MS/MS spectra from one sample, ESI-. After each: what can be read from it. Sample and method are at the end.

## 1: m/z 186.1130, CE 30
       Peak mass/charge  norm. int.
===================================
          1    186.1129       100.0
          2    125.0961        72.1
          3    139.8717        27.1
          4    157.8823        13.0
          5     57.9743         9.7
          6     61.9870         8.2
Composition C9H16NO3-; not identified further. Observed at 0.3 min.
Peak formulas, by exact mass: m/z 125.0961 C8H13O- (CH3NO2 lost); m/z 186.1129 C9H16NO3- (precursor)

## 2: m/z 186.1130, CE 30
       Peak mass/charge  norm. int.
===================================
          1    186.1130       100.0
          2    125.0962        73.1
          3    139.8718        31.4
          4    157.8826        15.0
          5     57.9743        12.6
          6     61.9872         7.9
Composition C9H16NO3-; not identified further. Observed at 0.2 min.
Peak formulas, by exact mass: m/z 125.0962 C8H13O- (CH3NO2 lost); m/z 186.1130 C9H16NO3- (precursor)

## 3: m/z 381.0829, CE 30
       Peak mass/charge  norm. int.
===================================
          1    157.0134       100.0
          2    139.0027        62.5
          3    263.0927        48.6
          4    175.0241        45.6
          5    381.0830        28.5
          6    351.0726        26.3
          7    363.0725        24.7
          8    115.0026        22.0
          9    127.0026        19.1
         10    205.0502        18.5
Composition C17H17O10-; not identified further. Observed at 1.3 min.
Peak formulas, by exact mass: m/z 115.0026 C4H3O4-; m/z 127.0026 C5H3O4-; m/z 157.0134 C6H5O5-; m/z 175.0241 C6H7O6-; m/z 381.0830 C17H17O10- (precursor)

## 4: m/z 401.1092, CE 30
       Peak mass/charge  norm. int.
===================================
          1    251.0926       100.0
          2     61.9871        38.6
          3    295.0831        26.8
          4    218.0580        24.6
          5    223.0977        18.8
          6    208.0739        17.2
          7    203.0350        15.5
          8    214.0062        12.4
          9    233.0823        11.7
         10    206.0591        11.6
Unassigned. Observed at 1.4 min.

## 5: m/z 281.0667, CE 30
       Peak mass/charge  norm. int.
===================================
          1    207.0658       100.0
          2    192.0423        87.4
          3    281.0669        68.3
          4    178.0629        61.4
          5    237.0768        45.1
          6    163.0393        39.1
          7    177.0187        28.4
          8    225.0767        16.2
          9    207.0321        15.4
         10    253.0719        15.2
Not annotated. Observed at 1.3 min.

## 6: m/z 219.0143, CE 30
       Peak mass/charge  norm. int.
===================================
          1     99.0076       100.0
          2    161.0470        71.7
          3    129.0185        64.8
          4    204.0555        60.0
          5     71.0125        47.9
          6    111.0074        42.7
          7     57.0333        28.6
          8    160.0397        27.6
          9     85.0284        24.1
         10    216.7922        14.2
Composition C7H7O8-; not identified further. Observed at 1.4 min.
Peak formulas, by exact mass: m/z 57.0333 C3H5O-; m/z 71.0125 C3H3O2-; m/z 85.0284 C4H5O2-; m/z 99.0076 C4H3O3-; m/z 111.0074 C5H3O3-; m/z 129.0185 C5H5O4- (C2H2O4 lost)

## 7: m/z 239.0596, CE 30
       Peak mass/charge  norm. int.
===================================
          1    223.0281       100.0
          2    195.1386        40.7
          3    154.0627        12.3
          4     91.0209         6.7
Unassigned. Observed at 1.0 min.

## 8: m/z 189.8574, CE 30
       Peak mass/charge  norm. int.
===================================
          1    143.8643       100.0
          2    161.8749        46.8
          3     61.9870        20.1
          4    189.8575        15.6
No annotation. Observed at 0.6 min.

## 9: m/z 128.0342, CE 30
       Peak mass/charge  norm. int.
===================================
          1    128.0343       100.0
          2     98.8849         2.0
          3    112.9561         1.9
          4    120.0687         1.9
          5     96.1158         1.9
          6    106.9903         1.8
Unassigned. Observed at 0.5 min.

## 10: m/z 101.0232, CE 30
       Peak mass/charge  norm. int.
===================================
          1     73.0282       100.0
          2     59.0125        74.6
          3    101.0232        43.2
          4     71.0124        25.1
Composition C4H5O3-; not identified further. Observed at 1.1 min.
Peak formulas, by exact mass: m/z 59.0125 C2H3O2- (C2H2O lost); m/z 71.0124 C3H3O2- (CH2O lost); m/z 73.0282 C3H5O2- (CO lost); m/z 101.0232 C4H5O3- (precursor)

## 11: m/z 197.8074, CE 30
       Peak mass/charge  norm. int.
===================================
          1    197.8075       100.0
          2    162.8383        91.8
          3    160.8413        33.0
Not annotated. Observed at 0.6 min.

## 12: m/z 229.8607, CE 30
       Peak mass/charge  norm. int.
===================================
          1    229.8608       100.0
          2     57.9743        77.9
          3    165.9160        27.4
No confident match or formula. Observed at 1.1 min.

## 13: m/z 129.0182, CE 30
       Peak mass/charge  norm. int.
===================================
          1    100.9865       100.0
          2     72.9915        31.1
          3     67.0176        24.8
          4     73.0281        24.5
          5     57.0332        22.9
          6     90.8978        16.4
Composition C5H5O4-; not identified further. Observed at 1.4 min.
Peak formulas, by exact mass: m/z 57.0332 C3H5O- (C2O3 lost); m/z 67.0176 C4H3O- (CH2O3 lost); m/z 72.9915 C2HO3- (C3H4O lost); m/z 73.0281 C3H5O2- (C2O2 lost); m/z 100.9865 C3HO4- (C2H4 lost)

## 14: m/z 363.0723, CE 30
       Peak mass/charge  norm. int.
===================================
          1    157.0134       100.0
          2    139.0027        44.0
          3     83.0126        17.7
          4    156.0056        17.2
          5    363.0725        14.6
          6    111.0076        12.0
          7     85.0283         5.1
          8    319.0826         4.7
Ion C17H15O9-, likely [M-H]- of C17H16O9; structure open. Likely class: Cinnamic acids and derivatives. Observed at 1.3 min.
Peak formulas, by exact mass: m/z 83.0126 C4H3O2-; m/z 85.0283 C4H5O2-; m/z 111.0076 C5H3O3-; m/z 156.0056 C6H4O5-•; m/z 157.0134 C6H5O5-; m/z 363.0725 C17H15O9- (precursor)
Chance of each structure for C17H16O9 [M-H]-: COc1cc(C=CC(=O)Oc2cc(O)c(O)c(O)c2O)cc(OC)c1O (in silico) (7%); COc1cc(C=CC(=O)Oc2c(O)cc(O)c(O)c2O)cc(OC)c1O (in silico) (6%); COc1cc(C=CC(=O)Oc2coc(CO)c(O)c2=O)cc(OC)c1O (in silico) (4%); not listed (83%)

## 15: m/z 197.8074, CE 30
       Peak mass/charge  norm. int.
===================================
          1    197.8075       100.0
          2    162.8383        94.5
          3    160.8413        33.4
No annotation. Observed at 0.6 min.

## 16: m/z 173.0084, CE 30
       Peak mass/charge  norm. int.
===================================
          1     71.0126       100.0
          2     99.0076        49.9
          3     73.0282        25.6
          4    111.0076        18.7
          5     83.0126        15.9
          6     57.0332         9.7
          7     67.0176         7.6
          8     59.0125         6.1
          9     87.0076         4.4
Ion C6H5O6-, likely [M-H]- of C6H6O6; structure open. Observed at 1.3 min.
Peak formulas, by exact mass: m/z 57.0332 C3H5O-; m/z 59.0125 C2H3O2-; m/z 67.0176 C4H3O-; m/z 71.0126 C3H3O2-; m/z 73.0282 C3H5O2- (C3O4 lost); m/z 83.0126 C4H3O2- (C2H2O4 lost); m/z 87.0076 C3H3O3- (C3H2O3 lost); m/z 99.0076 C4H3O3- (C2H2O3 lost); m/z 111.0076 C5H3O3- (CH2O3 lost)

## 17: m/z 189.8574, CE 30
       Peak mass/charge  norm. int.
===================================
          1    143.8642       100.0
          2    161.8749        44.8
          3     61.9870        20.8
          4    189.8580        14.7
Not annotated. Observed at 0.7 min.

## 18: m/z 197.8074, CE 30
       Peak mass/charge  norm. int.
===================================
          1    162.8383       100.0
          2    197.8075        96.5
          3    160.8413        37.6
Not annotated. Observed at 0.9 min.

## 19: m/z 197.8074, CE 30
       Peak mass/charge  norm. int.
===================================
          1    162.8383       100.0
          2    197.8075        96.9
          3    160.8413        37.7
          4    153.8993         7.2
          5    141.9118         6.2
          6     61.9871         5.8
Unknown. Observed at 0.3 min.

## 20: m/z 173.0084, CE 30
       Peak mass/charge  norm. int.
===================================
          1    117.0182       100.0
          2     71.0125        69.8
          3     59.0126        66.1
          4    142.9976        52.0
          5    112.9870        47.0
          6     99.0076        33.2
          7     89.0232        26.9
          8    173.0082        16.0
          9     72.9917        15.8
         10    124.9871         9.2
Composition C6H5O6-; not identified further. Observed at 1.4 min.
Peak formulas, by exact mass: m/z 59.0126 C2H3O2-; m/z 71.0125 C3H3O2-; m/z 72.9917 C2HO3-; m/z 89.0232 C3H5O3- (C3O3 lost); m/z 99.0076 C4H3O3- (C2H2O3 lost); m/z 112.9870 C4HO4- (C2H4O2 lost); m/z 117.0182 C4H5O4- (C2O2 lost); m/z 142.9976 C5H3O5- (CH2O lost); m/z 173.0082 C6H5O6- (precursor)

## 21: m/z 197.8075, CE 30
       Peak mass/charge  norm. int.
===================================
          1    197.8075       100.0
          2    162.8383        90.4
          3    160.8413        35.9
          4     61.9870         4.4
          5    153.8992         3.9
Not annotated. Observed at 0.5 min.

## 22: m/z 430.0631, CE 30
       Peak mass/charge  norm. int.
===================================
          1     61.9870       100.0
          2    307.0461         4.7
Not annotated. Observed at 1.4 min.

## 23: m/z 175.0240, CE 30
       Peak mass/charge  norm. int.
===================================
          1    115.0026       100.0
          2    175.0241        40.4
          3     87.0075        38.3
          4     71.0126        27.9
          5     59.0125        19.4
Putatively Ascorbic acid (C6H8O6, [M-H]-): O=C1OC(C(O)CO)C(O)=C1O The spectrum does not separate it from OCC(O)c1oc(O)c(O)c1O. Observed at 1.4 min.
Peak formulas, by exact mass: m/z 59.0125 C2H3O2-; m/z 71.0126 C3H3O2-; m/z 87.0075 C3H3O3- (C3H4O3 lost); m/z 115.0026 C4H3O4- (C2H4O2 lost); m/z 175.0241 C6H7O6- (precursor)

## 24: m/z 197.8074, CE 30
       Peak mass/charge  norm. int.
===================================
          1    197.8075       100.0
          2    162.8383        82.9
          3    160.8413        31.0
Not annotated. Observed at 0.7 min.

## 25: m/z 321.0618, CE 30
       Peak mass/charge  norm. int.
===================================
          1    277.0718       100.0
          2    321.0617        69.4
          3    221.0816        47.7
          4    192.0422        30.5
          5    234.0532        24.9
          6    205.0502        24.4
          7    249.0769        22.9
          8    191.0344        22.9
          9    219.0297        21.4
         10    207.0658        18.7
No confident match or formula. Observed at 1.3 min.

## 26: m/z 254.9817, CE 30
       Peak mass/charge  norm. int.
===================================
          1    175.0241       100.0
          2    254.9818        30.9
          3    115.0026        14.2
Ion C6H7O9S-, likely [M-H]- of C6H8O9S; structure open. Observed at 1.4 min.
Peak formulas, by exact mass: m/z 115.0026 C4H3O4-; m/z 175.0241 C6H7O6- (SO3 lost); m/z 254.9818 C6H7O9S- (precursor)
Chance of each structure for C6H8O9S [M-H]-: ascorbic acid 2-sulfate, O=C1OC(C(O)CO)C(O)=C1OS(=O)(=O)O (26%); Ascorbic acid 3-sulfate, O=C1OC(C(O)CO)C(OS(=O)(=O)O)=C1O (8%); not listed (66%)

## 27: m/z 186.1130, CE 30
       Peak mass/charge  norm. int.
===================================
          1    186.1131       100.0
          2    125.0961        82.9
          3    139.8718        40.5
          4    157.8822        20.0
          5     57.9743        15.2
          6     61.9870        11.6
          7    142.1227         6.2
Composition C9H16NO3-; not identified further. Observed at 0.2 min.
Peak formulas, by exact mass: m/z 125.0961 C8H13O- (CH3NO2 lost); m/z 142.1227 C8H16NO- (CO2 lost); m/z 186.1131 C9H16NO3- (precursor)

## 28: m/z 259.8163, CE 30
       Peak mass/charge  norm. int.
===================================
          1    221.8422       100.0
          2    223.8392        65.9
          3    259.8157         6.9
No confident match or formula. Observed at 0.7 min.

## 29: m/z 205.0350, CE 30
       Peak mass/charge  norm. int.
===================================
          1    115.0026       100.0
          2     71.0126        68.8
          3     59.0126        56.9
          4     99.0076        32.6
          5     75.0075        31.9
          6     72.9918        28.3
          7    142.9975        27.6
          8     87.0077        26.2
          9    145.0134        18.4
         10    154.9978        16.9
Composition C7H9O7-; not identified further. Observed at 1.4 min.
Peak formulas, by exact mass: m/z 59.0126 C2H3O2-; m/z 71.0126 C3H3O2-; m/z 72.9918 C2HO3-; m/z 75.0075 C2H3O3-; m/z 87.0077 C3H3O3-; m/z 99.0076 C4H3O3-; m/z 115.0026 C4H3O4- (C3H6O3 lost); m/z 142.9975 C5H3O5- (C2H6O2 lost); m/z 145.0134 C5H5O5- (C2H4O2 lost)

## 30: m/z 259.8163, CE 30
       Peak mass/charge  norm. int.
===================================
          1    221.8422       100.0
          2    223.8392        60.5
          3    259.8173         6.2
No annotation. Observed at 0.6 min.

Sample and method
Species: Arabidopsis thaliana
Instrument: Thermo Q Exactive HF hybrid Orbitrap
Sample: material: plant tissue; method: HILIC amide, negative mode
Dataset: Arabidopsis Nit1 knockout metabolomics
Accession: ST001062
